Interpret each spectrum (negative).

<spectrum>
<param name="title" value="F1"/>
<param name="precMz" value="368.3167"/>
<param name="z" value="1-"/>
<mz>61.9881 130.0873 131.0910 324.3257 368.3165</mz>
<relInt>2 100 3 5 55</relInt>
<annotation>"" "C6H12NO2-" "" "" "C22H42NO3- precursor"</annotation>
</spectrum>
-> Likely formula C22H43NO3 ([M-H]-, ion C22H42NO3-). CE 27.5.
Ranked candidates for C22H43NO3 [M-H]-: 30% Leu-C16:0, CCCCCCCCCCCCCCCC(=O)NC(CC(C)C)C(=O)O; 12% N-Palmitoyl isoleucine, CCCCCCCCCCCCCCCC(=O)NC(C(=O)O)C(C)CC; 58% not listed

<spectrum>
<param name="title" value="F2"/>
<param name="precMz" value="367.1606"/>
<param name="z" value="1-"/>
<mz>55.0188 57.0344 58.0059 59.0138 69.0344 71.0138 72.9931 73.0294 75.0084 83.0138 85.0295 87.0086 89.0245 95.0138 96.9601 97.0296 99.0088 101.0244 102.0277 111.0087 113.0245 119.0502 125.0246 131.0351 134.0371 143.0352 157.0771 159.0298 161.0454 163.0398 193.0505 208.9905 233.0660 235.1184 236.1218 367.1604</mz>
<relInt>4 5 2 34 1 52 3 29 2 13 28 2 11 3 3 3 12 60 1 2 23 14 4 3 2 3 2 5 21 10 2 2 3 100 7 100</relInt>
<annotation>"C3H3O-" "C3H5O-" "" "C2H3O2-" "" "C3H3O2-" "" "C3H5O2-" "" "C4H3O2-" "C4H5O2-" "" "C3H5O3-" "" "" "" "C4H3O3-" "C4H5O3-" "" "" "C5H5O3-" "C8H7O-" "" "" "" "" "" "C6H7O5-" "C6H9O5-" "C9H7O3-" "" "" "" "C10H19O6-" "" "C15H27O10- precursor"</annotation>
</spectrum>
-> The ion is C15H27O10-. CE 27.5.

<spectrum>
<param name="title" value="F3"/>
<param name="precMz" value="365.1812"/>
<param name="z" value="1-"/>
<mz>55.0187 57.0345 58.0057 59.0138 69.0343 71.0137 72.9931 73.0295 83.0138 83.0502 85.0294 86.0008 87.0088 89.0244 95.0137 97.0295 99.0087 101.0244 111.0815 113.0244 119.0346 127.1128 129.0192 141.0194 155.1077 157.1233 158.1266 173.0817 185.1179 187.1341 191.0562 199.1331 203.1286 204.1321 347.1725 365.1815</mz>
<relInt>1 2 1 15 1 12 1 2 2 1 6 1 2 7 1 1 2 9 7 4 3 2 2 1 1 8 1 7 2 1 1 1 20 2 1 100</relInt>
<annotation>"C3H3O-" "C3H5O-" "" "C2H3O2-" "" "C3H3O2-" "C2HO3-" "C3H5O2-" "C4H3O2-" "C5H7O-" "C4H5O2-" "" "C3H3O3-" "C3H5O3-" "" "C5H5O2-" "C4H3O3-" "C4H5O3-" "C7H11O-" "C5H5O3-" "C4H7O4-" "C8H15O-" "C5H5O4-" "C6H5O4-" "C9H15O2-" "C9H17O2-" "" "C8H13O4-" "C10H17O3-" "" "C7H11O6-" "" "C10H19O4-" "" "" "C16H29O9- precursor"</annotation>
</spectrum>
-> Likely formula C16H30O9 ([M-H]-, ion C16H29O9-). CE 27.5.

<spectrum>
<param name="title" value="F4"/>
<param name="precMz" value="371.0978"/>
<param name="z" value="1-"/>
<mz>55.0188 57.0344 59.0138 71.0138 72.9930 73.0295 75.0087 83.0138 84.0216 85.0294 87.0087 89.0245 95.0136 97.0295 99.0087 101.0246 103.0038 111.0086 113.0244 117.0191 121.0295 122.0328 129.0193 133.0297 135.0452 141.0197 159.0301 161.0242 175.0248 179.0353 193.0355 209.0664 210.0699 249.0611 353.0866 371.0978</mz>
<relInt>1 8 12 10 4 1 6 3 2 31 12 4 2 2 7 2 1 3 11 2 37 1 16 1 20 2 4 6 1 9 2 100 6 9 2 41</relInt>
<annotation>"" "C3H5O-" "C2H3O2-" "C3H3O2-" "C2HO3-" "" "C2H3O3-" "" "" "C4H5O2-" "C3H3O3-" "C3H5O3-" "" "" "C4H3O3-" "" "" "" "C5H5O3-" "" "C7H5O2-" "" "C5H5O4-" "" "C8H7O2-" "" "" "C9H5O3-" "" "C9H7O4-" "" "C7H13O7-" "" "" "" "C16H19O10- precursor"</annotation>
</spectrum>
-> Likely formula C16H20O10 ([M-H]-, ion C16H19O10-). CE 27.5.

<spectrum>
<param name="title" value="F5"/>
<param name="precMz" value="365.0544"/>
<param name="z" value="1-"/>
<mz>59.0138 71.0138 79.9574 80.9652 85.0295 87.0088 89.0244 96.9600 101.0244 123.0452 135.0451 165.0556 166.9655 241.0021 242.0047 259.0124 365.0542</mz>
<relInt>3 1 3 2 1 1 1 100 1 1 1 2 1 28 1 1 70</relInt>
<annotation>"" "" "" "" "" "" "" "HO4S-" "" "" "" "" "" "C6H9O8S-" "" "" "C13H17O10S- precursor"</annotation>
</spectrum>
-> Likely formula C13H18O10S ([M-H]-, ion C13H17O10S-). Class: Organooxygen compounds. CE 27.5.
Ranked candidates for C13H18O10S [M-H]-: 26% O=S(=O)(O)OCC1OC(Oc2ccccc2CO)C(O)C(O)C1O; 74% not listed

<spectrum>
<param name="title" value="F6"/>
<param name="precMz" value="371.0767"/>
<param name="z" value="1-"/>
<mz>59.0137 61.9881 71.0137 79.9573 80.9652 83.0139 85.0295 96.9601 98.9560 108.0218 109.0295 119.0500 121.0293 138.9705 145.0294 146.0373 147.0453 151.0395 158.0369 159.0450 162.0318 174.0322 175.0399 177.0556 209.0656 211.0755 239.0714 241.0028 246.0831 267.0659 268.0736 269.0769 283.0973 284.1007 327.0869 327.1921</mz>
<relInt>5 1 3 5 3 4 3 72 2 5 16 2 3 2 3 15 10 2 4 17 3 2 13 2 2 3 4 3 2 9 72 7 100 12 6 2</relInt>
<annotation>"C2H3O2-" "" "" "" "" "C4H3O2-" "" "" "" "" "C6H5O2-" "" "" "" "" "C9H6O2-•" "C9H7O2-" "" "" "C10H7O2-" "" "" "C10H7O3-" "" "" "" "C15H11O3-" "" "" "C16H11O4-" "" "" "C17H15O4-" "" "" ""</annotation>
</spectrum>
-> Likely formula C19H16O8 ([M-H]-, ion C19H15O8-). CE 27.5.

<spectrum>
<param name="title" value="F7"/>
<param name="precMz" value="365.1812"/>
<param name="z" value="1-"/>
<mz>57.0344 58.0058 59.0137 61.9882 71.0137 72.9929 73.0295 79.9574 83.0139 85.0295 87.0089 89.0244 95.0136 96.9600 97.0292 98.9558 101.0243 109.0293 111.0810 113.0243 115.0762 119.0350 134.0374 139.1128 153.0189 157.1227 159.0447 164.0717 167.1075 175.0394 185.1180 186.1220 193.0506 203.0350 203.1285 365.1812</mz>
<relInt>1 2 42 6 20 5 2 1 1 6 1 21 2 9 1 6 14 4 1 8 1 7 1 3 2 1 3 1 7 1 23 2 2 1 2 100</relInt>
<annotation>"" "" "C2H3O2-" "" "C3H3O2-" "C2HO3-" "C3H5O2-" "" "" "C4H5O2-" "" "C3H5O3-" "C5H3O2-" "" "" "" "C4H5O3-" "C6H5O2-" "" "C5H5O3-" "" "C4H7O4-" "" "C9H15O-" "C7H5O4-" "" "C10H7O2-" "" "C10H15O2-" "" "C10H17O3-" "" "" "" "C10H19O4-" "C16H29O9- precursor"</annotation>
</spectrum>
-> The ion is C16H29O9-. CE 27.5.

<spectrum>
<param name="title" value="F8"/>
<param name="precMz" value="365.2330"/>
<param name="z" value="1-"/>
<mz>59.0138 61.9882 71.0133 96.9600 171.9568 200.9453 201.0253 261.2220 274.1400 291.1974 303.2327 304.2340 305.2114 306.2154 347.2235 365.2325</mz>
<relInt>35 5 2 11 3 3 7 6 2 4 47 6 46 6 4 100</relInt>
<annotation>"C2H3O2-" "" "C3H3O2-" "" "" "" "" "C18H29O-" "" "C18H27O3-" "C20H31O2-" "" "" "" "C21H31O4-" "C21H33O5- precursor"</annotation>
</spectrum>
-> The ion is C21H33O5-. CE 27.5.

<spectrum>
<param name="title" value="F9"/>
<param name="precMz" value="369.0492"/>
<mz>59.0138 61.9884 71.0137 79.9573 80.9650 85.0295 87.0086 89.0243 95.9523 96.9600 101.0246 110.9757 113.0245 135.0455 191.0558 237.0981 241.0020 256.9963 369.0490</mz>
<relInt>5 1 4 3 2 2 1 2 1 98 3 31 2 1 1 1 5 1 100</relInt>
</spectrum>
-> Not annotated. CE 27.5.

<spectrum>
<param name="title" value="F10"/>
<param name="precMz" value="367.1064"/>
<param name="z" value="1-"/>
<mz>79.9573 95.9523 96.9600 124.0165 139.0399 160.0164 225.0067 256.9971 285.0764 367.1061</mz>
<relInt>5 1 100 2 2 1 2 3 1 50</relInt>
<annotation>"" "" "HO4S-" "" "" "" "" "" "" "C14H23O9S- precursor"</annotation>
</spectrum>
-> Likely formula C14H24O9S ([M-H]-, ion C14H23O9S-). CE 27.5.

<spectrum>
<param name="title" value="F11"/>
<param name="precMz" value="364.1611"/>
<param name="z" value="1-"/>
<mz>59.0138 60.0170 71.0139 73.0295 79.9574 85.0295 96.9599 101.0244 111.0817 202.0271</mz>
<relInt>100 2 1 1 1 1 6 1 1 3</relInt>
<annotation>"C2H3O2-" "" "" "" "" "" "" "" "" ""</annotation>
</spectrum>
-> Formula only (level 4): ion C15H26NO9-; adduct uncertain. CE 27.5.

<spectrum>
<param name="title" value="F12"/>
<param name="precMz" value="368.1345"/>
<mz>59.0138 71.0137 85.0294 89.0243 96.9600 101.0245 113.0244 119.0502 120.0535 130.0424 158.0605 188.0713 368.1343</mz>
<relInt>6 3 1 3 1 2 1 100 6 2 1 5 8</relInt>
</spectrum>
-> Unassigned. CE 27.5.

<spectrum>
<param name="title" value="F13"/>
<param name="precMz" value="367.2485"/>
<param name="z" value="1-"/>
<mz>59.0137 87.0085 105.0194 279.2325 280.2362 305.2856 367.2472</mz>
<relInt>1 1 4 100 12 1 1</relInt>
<annotation>"" "" "C3H5O4-" "C18H31O2-" "" "" "C21H35O5- precursor"</annotation>
</spectrum>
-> Likely formula C21H36O5 ([M-H]-, ion C21H35O5-). CE 27.5.

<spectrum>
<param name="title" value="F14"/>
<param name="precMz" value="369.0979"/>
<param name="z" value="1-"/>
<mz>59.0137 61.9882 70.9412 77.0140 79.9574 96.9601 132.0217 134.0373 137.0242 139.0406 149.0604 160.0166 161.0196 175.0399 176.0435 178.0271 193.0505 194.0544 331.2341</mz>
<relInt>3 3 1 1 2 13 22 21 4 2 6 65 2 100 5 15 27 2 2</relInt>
<annotation>"" "" "" "" "" "" "" "C8H6O2-•" "C7H5O3-" "" "C9H9O2-" "" "" "C10H7O3-" "" "C9H6O4-•" "C10H9O4-" "" ""</annotation>
</spectrum>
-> The ion is C20H17O7-. Class: Cinnamic acids and derivatives. CE 27.5.

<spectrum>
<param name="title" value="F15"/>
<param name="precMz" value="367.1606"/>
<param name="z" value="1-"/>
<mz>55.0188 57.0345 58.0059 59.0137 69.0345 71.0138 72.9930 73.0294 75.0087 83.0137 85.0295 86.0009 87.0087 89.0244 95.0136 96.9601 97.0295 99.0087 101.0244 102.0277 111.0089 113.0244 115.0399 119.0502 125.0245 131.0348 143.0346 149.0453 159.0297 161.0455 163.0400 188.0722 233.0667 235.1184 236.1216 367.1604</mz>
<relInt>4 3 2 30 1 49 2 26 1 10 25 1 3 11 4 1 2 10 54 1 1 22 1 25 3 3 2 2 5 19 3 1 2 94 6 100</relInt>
<annotation>"C3H3O-" "" "" "C2H3O2-" "" "C3H3O2-" "" "C3H5O2-" "" "C4H3O2-" "C4H5O2-" "" "" "C3H5O3-" "" "" "" "C4H3O3-" "C4H5O3-" "" "" "C5H5O3-" "" "C8H7O-" "" "" "" "" "C6H7O5-" "C6H9O5-" "" "" "" "C10H19O6-" "" "C15H27O10- precursor"</annotation>
</spectrum>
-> The ion is C15H27O10-. CE 27.5.

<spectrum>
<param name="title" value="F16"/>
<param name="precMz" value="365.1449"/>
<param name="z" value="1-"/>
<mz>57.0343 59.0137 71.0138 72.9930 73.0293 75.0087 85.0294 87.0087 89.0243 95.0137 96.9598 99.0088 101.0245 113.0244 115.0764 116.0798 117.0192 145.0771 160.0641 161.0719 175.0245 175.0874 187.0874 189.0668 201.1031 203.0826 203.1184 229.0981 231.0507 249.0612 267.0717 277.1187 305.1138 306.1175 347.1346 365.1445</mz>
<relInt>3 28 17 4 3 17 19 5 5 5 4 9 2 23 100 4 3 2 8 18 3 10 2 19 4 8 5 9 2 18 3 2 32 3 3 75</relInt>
<annotation>"" "C2H3O2-" "C3H3O2-" "C2HO3-" "" "C2H3O3-" "C4H5O2-" "C3H3O3-" "C3H5O3-" "C5H3O2-" "" "C4H3O3-" "" "C5H5O3-" "C6H11O2-" "" "" "" "" "" "" "" "" "" "" "" "" "" "" "C9H13O8-" "" "" "" "" "" "C15H25O10- precursor"</annotation>
</spectrum>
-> Likely formula C15H26O10 ([M-H]-, ion C15H25O10-). Class: Fatty Acyls. CE 27.5.

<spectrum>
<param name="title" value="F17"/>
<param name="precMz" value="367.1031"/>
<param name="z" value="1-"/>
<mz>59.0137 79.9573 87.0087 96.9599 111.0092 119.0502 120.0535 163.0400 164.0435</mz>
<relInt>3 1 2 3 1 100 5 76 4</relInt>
<annotation>"" "" "" "" "" "C8H7O-" "" "C9H7O3-" ""</annotation>
</spectrum>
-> Likely formula C17H20O9 ([M-H]-, ion C17H19O9-). Class: Organooxygen compounds. CE 27.5.

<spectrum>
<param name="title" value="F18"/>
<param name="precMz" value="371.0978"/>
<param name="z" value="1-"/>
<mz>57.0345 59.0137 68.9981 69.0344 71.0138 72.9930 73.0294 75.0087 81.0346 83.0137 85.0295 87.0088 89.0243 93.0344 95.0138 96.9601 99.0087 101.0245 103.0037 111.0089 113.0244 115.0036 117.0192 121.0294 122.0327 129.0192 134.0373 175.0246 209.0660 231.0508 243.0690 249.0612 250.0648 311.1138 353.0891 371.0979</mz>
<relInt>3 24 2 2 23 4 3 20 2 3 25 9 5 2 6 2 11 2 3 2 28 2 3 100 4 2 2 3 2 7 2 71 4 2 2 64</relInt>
<annotation>"C3H5O-" "C2H3O2-" "C3HO2-" "C4H5O-" "C3H3O2-" "C2HO3-" "C3H5O2-" "C2H3O3-" "C5H5O-" "C4H3O2-" "C4H5O2-" "C3H3O3-" "C3H5O3-" "C6H5O-" "C5H3O2-" "" "C4H3O3-" "" "C3H3O4-" "C5H3O3-" "C5H5O3-" "C4H3O4-" "C4H5O4-" "C7H5O2-" "" "C5H5O4-" "" "C6H7O6-" "" "C9H11O7-" "" "C9H13O8-" "" "" "" "C16H19O10- precursor"</annotation>
</spectrum>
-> [M-H]- of 6-(3-benzoyloxy-2-hydroxypropoxy)-3,4,5-trihydroxyoxane-2-carboxylic acid (C16H20O10); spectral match. O=C(OCC(O)COC1OC(C(=O)O)C(O)C(O)C1O)c1ccccc1 No standard was run, so an isomer is possible. CE 27.5.

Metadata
Study organism: Bassia scoparia
MS platform: Q Exactive
Study: Reference metabolome of Bassia scoparia, several tissues, redundant spectra removed
